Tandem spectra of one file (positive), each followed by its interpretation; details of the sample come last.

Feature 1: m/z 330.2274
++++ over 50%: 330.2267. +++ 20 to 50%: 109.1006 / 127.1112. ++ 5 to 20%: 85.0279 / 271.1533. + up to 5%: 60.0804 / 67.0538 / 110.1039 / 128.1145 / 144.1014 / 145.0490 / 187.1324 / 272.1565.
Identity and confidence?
The ion is C17H32NO5+. Observed at 376 s.
Peak assignments: 60.0804 C3H10N+; 67.0538 C5H7+; 85.0279 C4H5O2+; 109.1006 C8H13+; 127.1112 C8H15O+; 144.1014 C7H14NO2+ (loss of C10H18O3); 145.0490 C6H9O4+ (loss of C11H23NO); 187.1324 C10H19O3+ (loss of C7H13NO2); 271.1533 C14H23O5+ (loss of C3H9N); 330.2267 precursor

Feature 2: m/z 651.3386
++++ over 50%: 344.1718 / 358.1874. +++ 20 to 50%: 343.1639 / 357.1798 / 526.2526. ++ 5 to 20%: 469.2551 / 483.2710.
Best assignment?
No confident match or formula. Observed at 380 s.

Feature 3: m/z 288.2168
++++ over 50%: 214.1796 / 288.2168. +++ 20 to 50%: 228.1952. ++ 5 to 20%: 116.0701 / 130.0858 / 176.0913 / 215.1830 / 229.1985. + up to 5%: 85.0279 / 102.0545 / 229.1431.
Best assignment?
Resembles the [M+H]+ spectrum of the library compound (CCCCCCCCCNC(CC(=O)O)C(=O)O, m/z 260.1856); the precursor differs by +C2H4. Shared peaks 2, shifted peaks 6. Ion C15H30NO4+, neutral C15H29NO4. The link is tentative. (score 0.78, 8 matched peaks). Observed at 371 s.
Peak assignments: 102.0545 C4H8NO2+ (loss of C11H22O2); 116.0701 C5H10NO2+ (loss of C10H20O2); 130.0858 C6H12NO2+ (loss of C9H18O2); 214.1796 C12H24NO2+ (loss of C3H6O2); 228.1952 C13H26NO2+ (loss of C2H4O2); 288.2168 precursor

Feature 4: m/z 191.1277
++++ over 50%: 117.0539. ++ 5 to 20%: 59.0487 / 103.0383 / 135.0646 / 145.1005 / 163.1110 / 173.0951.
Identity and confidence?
C9H19O4+; most likely C9H18O4 as [M+H]+. No structure assigned. Observed at 368 s.
Peak assignments: 59.0487 C3H7O+ (loss of C6H12O3); 103.0383 C4H7O3+ (loss of C5H12O); 117.0539 C5H9O3+ (loss of C4H10O); 135.0646 C5H11O4+ (loss of C4H8)

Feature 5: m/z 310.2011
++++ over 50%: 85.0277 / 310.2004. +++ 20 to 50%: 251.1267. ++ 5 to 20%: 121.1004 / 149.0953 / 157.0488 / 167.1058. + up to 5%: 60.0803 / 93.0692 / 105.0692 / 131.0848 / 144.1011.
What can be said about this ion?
[M+H]+ of CAR 10:3, C17H27NO4 (rule-based lipid annotation). Observed at 389 s.
Peak assignments: 60.0803 C3H10N+; 85.0277 C4H5O2+; 93.0692 C7H9+; 105.0692 C8H9+; 121.1004 C9H13+ (loss of C8H15NO4); 131.0848 C10H11+ (loss of C7H17NO4); 144.1011 C7H14NO2+ (loss of C10H14O2); 149.0953 C10H13O+ (loss of C7H15NO3); 157.0488 C7H9O4+ (loss of C10H19N); 167.1058 C10H15O2+ (loss of C7H13NO2); 251.1267 C14H19O4+ (loss of C3H9N); 310.2004 precursor

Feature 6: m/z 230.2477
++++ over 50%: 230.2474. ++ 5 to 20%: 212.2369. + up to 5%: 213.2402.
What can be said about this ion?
C14H32NO+; most likely C14H31NO as [M+H]+. No structure assigned. Observed at 387 s.
Peak assignments: 212.2369 C14H30N+ (loss of H2O); 230.2474 precursor

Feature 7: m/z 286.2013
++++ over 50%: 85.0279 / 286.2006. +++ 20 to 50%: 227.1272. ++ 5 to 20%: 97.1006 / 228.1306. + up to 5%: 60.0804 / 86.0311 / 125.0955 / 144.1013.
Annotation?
The ion is C15H28NO4+. Observed at 351 s.
Peak assignments: 60.0804 C3H10N+; 85.0279 C4H5O2+; 97.1006 C7H13+ (loss of C8H15NO4); 125.0955 C8H13O+ (loss of C7H15NO3); 144.1013 C7H14NO2+ (loss of C8H14O2); 227.1272 C12H19O4+ (loss of C3H9N); 286.2006 precursor

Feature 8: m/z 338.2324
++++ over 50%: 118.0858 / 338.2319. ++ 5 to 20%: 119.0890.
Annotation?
C19H32NO4+; most likely C19H31NO4 as [M+H]+. No structure assigned. Class: Prenol lipids. Observed at 401 s.
Peak assignments: 118.0858 C5H12NO2+; 338.2319 precursor
Chance of each structure for C19H31NO4 [M+H]+: C=C1CCCC2(C)CC3OC(=O)C(CNC(C)(CO)CO)C3CC12, p=0.14; C=C1CCCC2(C)CC3OC(=O)C(CN(CCO)CCO)C3CC12 (in silico), p=0.13; other, p=0.73

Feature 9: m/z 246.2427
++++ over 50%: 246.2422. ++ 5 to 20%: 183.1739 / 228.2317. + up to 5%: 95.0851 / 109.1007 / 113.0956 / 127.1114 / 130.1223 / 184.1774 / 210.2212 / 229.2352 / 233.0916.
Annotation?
The ion is C14H32NO2+. Observed at 326 s.
Peak assignments: 95.0851 C7H11+ (loss of C7H21NO2); 109.1007 C8H13+ (loss of C6H19NO2); 113.0956 C7H13O+ (loss of C7H19NO); 127.1114 C8H15O+ (loss of C6H17NO); 130.1223 C7H16NO+ (loss of C7H16O); 183.1739 C12H23O+ (loss of C2H9NO); 210.2212 C14H28N+ (loss of 2 H2O); 228.2317 C14H30NO+ (loss of H2O); 246.2422 precursor

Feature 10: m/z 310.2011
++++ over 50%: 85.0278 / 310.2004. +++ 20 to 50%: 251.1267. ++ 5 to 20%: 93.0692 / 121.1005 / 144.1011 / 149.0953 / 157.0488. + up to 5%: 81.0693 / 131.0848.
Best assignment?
Level 3: CAR 10:3 | C17H27NO4 | [M+H]+. The chain is known only by its carbons and double bonds. Observed at 403 s.
Peak assignments: 81.0693 C6H9+; 85.0278 C4H5O2+; 93.0692 C7H9+; 121.1005 C9H13+ (loss of C8H15NO4); 131.0848 C10H11+ (loss of C7H17NO4); 144.1011 C7H14NO2+ (loss of C10H14O2); 149.0953 C10H13O+ (loss of C7H15NO3); 157.0488 C7H9O4+ (loss of C10H19N); 251.1267 C14H19O4+ (loss of C3H9N); 310.2004 precursor

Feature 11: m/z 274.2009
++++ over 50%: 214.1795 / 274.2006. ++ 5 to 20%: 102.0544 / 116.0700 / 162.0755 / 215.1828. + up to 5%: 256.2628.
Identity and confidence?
C14H28NO4+; most likely C14H27NO4 as [M+H]+. No structure assigned. Observed at 302 s.
Peak assignments: 102.0544 C4H8NO2+ (loss of C10H20O2); 116.0700 C5H10NO2+ (loss of C9H18O2); 162.0755 C6H12NO4+ (loss of C8H16); 214.1795 C12H24NO2+ (loss of C2H4O2); 274.2006 precursor
Chance of each structure for C14H27NO4 [M+H]+: 3-[2-carboxyethyl(octyl)amino]propanoic acid, CCCCCCCCN(CCC(=O)O)CCC(=O)O, p=0.36; 3-[2-carboxyethyl(2-ethylhexyl)amino]propanoic acid, CCCCC(CC)CN(CCC(=O)O)CCC(=O)O, p=0.18; other, p=0.46

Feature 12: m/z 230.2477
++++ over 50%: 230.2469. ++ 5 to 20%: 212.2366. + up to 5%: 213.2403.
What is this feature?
C14H32NO+; most likely C14H31NO as [M+H]+. No structure assigned. Observed at 376 s.
Peak assignments: 212.2366 C14H30N+ (loss of H2O); 230.2469 precursor

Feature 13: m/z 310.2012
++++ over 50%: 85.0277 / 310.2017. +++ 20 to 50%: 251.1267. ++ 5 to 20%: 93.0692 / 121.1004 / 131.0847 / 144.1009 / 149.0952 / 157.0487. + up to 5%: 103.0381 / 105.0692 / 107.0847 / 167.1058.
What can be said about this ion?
Fragments are those of a acylcarnitine. Mass fits CAR 10:3, C17H27NO4, as [M+H]+. The chain is known only by its carbons and double bonds. Observed at 391 s.
Peak assignments: 85.0277 C4H5O2+; 93.0692 C7H9+; 103.0381 C4H7O3+; 105.0692 C8H9+; 107.0847 C8H11+; 121.1004 C9H13+ (loss of C8H15NO4); 131.0847 C10H11+ (loss of C7H17NO4); 144.1009 C7H14NO2+ (loss of C10H14O2); 149.0952 C10H13O+ (loss of C7H15NO3); 157.0487 C7H9O4+ (loss of C10H19N); 167.1058 C10H15O2+ (loss of C7H13NO2); 251.1267 C14H19O4+ (loss of C3H9N); 310.2017 precursor

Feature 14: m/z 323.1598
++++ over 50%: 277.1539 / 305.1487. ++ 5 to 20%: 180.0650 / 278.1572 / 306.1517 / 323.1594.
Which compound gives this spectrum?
C16H23N2O5+; most likely C16H22N2O5 as [M+H]+. No structure assigned. Observed at 318 s.
Peak assignments: 180.0650 C9H10NO3+ (loss of C7H13NO2); 277.1539 C15H21N2O3+ (loss of CH2O2); 305.1487 C16H21N2O4+ (loss of H2O); 323.1594 precursor

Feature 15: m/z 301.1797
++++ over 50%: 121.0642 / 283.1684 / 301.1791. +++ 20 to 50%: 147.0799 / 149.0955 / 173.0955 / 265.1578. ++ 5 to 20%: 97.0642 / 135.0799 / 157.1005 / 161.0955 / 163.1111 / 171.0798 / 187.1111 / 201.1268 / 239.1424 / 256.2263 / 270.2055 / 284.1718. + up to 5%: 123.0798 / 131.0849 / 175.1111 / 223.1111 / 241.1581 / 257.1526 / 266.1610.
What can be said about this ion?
C19H25O3+; most likely C19H24O3 as [M+H]+. No structure assigned. Observed at 342 s.
Peak assignments: 97.0642 C6H9O+; 121.0642 C8H9O+ (loss of C11H16O2); 123.0798 C8H11O+ (loss of C11H14O2); 131.0849 C10H11+ (loss of C9H14O3); 135.0799 C9H11O+ (loss of C10H14O2); 147.0799 C10H11O+ (loss of C9H14O2); 149.0955 C10H13O+ (loss of C9H12O2); 157.1005 C12H13+ (loss of C7H12O3); 161.0955 C11H13O+ (loss of C8H12O2); 163.1111 C11H15O+ (loss of C8H10O2); 171.0798 C12H11O+ (loss of C7H14O2); 173.0955 C12H13O+ (loss of C7H12O2); 175.1111 C12H15O+ (loss of C7H10O2); 187.1111 C13H15O+ (loss of C6H10O2); 201.1268 C14H17O+ (loss of C5H8O2); 223.1111 C16H15O+ (loss of C3H10O2); 239.1424 C17H19O+ (loss of C2H6O2); 241.1581 C17H21O+ (loss of C2H4O2); 257.1526 C17H21O2+ (loss of C2H4O); 265.1578 C19H21O+ (loss of 2 H2O); 283.1684 C19H23O2+ (loss of H2O); 301.1791 precursor
Chance of each structure for C19H24O3 [M+H]+: CC12C=CC(=O)C=C1CCC1C2C(O)CC2(C)C(=O)CCC12, p=0.15; CC12C=CC(=O)CC1=CC(O)C1C2CCC2(C)C(=O)CCC12, p=0.04; CC12C=CC(=O)C=C1CCC1C2CC(O)C2(C)C(=O)CCC12, p=0.03; 14-Hydroxyandrosta-1,4-diene-3,17-dione, CC12C=CC(=O)C=C1CCC1C2CCC2(C)C(=O)CCC12O, p=0.03; other, p=0.75

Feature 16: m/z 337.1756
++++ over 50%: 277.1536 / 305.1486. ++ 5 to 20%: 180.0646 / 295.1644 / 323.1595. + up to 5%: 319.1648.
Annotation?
Tentative composition C17H25N2O5+. Observed at 383 s.
Peak assignments: 180.0646 C9H10NO3+ (loss of C8H15NO2); 277.1536 C15H21N2O3+ (loss of C2H4O2); 295.1644 C15H23N2O4+ (loss of C2H2O); 305.1486 C16H21N2O4+ (loss of CH4O); 323.1595 C16H23N2O5+ (loss of CH2)

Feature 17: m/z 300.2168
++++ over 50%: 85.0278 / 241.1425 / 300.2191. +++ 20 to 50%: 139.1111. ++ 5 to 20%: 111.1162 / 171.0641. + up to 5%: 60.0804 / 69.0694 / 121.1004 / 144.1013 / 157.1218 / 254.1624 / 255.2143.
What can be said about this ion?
Level 3: CAR 9:1 | C16H29NO4 | [M+H]+. Observed at 400 s.
Peak assignments: 60.0804 C3H10N+; 69.0694 C5H9+; 85.0278 C4H5O2+; 111.1162 C8H15+ (loss of C8H15NO4); 121.1004 C9H13+ (loss of C7H17NO4); 139.1111 C9H15O+ (loss of C7H15NO3); 144.1013 C7H14NO2+ (loss of C9H16O2); 157.1218 C9H17O2+ (loss of C7H13NO2); 171.0641 C8H11O4+ (loss of C8H19N); 241.1425 C13H21O4+ (loss of C3H9N); 300.2191 precursor

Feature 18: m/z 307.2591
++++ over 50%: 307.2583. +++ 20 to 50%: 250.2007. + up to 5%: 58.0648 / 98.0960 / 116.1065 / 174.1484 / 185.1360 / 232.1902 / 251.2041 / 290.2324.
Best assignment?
The ion is C15H35N2O4+. Observed at 324 s.
Peak assignments: 58.0648 C3H8N+; 98.0960 C6H12N+; 116.1065 C6H14NO+ (loss of C9H21NO3); 174.1484 C9H20NO2+ (loss of C6H15NO2); 232.1902 C12H26NO3+ (loss of C3H9NO); 250.2007 C12H28NO4+ (loss of C3H7N); 307.2583 precursor

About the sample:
Source given for the study: environmental samples
Instrument: LTQ Orbitrap Elite
Material: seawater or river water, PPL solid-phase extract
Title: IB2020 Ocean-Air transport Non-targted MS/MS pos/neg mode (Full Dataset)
Tags: Non-targted MS/MS, DOM, Aerosols, Anthropogenic pollution
